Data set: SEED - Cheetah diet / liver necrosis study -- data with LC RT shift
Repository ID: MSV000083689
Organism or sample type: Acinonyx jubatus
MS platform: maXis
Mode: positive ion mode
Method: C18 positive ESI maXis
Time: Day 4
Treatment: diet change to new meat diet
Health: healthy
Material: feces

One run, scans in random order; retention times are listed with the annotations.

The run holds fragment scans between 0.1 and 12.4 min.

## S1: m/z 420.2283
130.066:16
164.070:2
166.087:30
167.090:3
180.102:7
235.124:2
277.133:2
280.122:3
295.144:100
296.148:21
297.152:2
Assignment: Best ion formula, uncertain: C25H30N3O3+. Confidence 0.61. Elutes at 5.5 min.
Annotated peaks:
- 130.066 C9H8N+
- 166.087 C9H12NO2+
- 180.102 C10H14NO2+
- 295.144 C18H19N2O2+ (loss of C7H11NO)

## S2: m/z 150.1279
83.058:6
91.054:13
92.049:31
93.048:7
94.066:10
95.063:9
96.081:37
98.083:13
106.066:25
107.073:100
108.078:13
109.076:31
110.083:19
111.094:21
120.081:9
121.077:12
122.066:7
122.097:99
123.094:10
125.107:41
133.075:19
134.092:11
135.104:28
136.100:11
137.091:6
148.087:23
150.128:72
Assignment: Composition C10H16N+; not identified further. Confidence 1.00. Elutes at 12.2 min.
Annotated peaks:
- 91.054 C7H7+ (loss of C3H9N)
- 92.049 C6H6N+ (loss of C4H10)
- 94.066 C6H8N+ (loss of C4H8)
- 96.081 C6H10N+ (loss of C4H6)
- 106.066 C7H8N+ (loss of C3H8)
- 107.073 C7H9N+•
- 120.081 C8H10N+ (loss of C2H6)
- 122.097 C8H12N+ (loss of C2H4)
- 135.104 C9H13N+•
- 150.128 C10H16N+ (precursor)

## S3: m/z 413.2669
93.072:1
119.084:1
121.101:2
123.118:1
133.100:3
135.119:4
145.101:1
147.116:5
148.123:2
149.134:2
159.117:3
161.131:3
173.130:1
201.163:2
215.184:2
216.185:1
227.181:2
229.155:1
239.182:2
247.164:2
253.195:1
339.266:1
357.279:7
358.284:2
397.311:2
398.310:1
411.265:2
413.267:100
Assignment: Composition C24H38NaO4+; not identified further. Class: Steroids and steroid derivatives. Confidence 0.93. Elutes at 5.9 min.
Annotated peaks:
- 121.101 C9H13+
- 123.118 C9H15+
- 133.100 C10H13+
- 145.101 C11H13+
- 159.117 C12H15+
- 227.181 C17H23+ (loss of C7H15NaO4)
- 253.195 C19H25+ (loss of C5H13NaO4)
- 339.266 C22H36NaO+ (loss of C2H2O3)
Ranked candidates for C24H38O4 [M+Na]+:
- Apocholic acid, CC(CCC(=O)O)C1CCC2=C3CCC4CC(O)CCC4(C)C3CC(O)C21C, p=0.27
- 3beta,7beta-Dihydroxychol-5-en-24-oic Acid, CC(CCC(=O)O)C1CCC2C3C(O)C=C4CC(O)CCC4(C)C3CCC12C, p=0.04
- other, p=0.69

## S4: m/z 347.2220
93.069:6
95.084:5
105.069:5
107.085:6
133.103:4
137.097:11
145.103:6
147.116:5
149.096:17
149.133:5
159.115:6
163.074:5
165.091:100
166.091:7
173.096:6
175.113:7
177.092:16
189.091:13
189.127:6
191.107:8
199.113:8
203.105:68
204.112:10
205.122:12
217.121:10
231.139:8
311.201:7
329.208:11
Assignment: Likely formula C21H30O4 ([M+H]+, ion C21H31O4+). Confidence 0.93. Elutes at 6.1 min.
Annotated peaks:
- 105.069 C8H9+
- 107.085 C8H11+
- 137.097 C9H13O+
- 149.096 C10H13O+ (loss of C11H18O3)
- 149.133 C11H17+ (loss of C10H14O4)
- 165.091 C10H13O2+ (loss of C11H18O2)
- 173.096 C12H13O+ (loss of C9H18O3)
- 189.091 C12H13O2+ (loss of C9H18O2)
- 189.127 C13H17O+ (loss of C8H14O3)
- 191.107 C12H15O2+ (loss of C9H16O2)
- 199.113 C14H15O+ (loss of C7H16O3)
- 205.122 C13H17O2+ (loss of C8H14O2)
- 231.139 C15H19O2+ (loss of C6H12O2)
- 311.201 C21H27O2+ (loss of 2 H2O)
Ranked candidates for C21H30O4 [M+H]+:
- Cc1c(C)c2c(c(C)c1O)C=CC(C)(CCCC(C)CCC(=O)O)O2 (in silico), p=0.13
- other, p=0.87

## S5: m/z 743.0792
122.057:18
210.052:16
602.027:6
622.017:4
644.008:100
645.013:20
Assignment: C25H18F3N8O16+ fits the precursor and fragments; [M+H]+ of C25H17F3N8O16. Structure not assigned. Elutes at 1.1 min.
Annotated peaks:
- 622.017 C19H11F3N5O16+ (loss of C6H7N3)

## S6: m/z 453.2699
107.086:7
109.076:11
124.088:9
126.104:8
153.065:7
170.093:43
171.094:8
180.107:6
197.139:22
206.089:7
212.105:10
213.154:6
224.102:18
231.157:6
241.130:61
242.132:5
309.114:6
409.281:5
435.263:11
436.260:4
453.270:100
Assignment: Likely formula C22H36N4O6 ([M+H]+, ion C22H37N4O6+). Class: Peptidomimetics. Confidence 0.98. Elutes at 4.2 min.
Annotated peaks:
- 107.086 C8H11+
- 109.076 C6H9N2+
- 124.088 C6H10N3+
- 126.104 C6H12N3+
- 170.093 C7H12N3O2+
- 197.139 C9H17N4O+
- 212.105 C11H16O4+•
- 224.102 C10H14N3O3+
- 241.130 C10H17N4O3+
- 409.281 C21H37N4O4+ (loss of CO2)
- 453.270 C22H37N4O6+ (precursor)
Ranked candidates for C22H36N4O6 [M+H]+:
- Cn1cncc1CC(NC(=O)CCNC(=O)CCCCCCCCCCC(=O)O)C(=O)O (in silico), p=0.22
- other, p=0.78

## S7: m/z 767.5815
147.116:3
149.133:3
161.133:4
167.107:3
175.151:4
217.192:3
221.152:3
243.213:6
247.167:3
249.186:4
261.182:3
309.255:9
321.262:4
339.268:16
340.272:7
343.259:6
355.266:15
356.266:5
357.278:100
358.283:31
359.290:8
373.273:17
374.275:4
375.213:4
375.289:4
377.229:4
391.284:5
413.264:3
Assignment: Composition C48H79O7+; not identified further. This ion alone may not settle the call. Confidence 0.97. Elutes at 6.0 min.
Annotated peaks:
- 161.133 C12H17+
- 339.268 C24H35O+
- 357.278 C24H37O2+
- 391.284 C24H39O4+

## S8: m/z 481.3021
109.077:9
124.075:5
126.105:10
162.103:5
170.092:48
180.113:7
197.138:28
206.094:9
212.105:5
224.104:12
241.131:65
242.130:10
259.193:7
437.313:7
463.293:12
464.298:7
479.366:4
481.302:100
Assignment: Likely formula C24H40N4O6 ([M+H]+, ion C24H41N4O6+). Class: Peptidomimetics. Confidence 0.99. Elutes at 4.7 min.
Annotated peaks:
- 124.075 C7H10NO+
- 162.103 C9H12N3+
- 170.092 C7H12N3O2+
- 180.113 C9H14N3O+
- 206.094 C12H14O3+•
- 224.104 C10H14N3O3+
- 241.131 C12H19NO4+•
- 242.130 C16H18O2+•
- 259.193 C15H23N4+
- 437.313 C23H41N4O4+ (loss of CO2)
- 463.293 C24H39N4O5+ (loss of H2O)
- 481.302 C24H41N4O6+ (precursor)
Ranked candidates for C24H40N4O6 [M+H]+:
- Cn1cncc1CC(NC(=O)CCNC(=O)CCCCCCCCCCCCC(=O)O)C(=O)O (in silico), p=0.25
- other, p=0.75

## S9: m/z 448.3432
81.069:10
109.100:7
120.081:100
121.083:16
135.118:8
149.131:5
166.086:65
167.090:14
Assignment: Composition C27H46NO4+; not identified further. Confidence 1.00. Elutes at 7.6 min.
Annotated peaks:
- 81.069 C6H9+
- 120.081 C8H10N+
- 166.086 C9H12NO2+
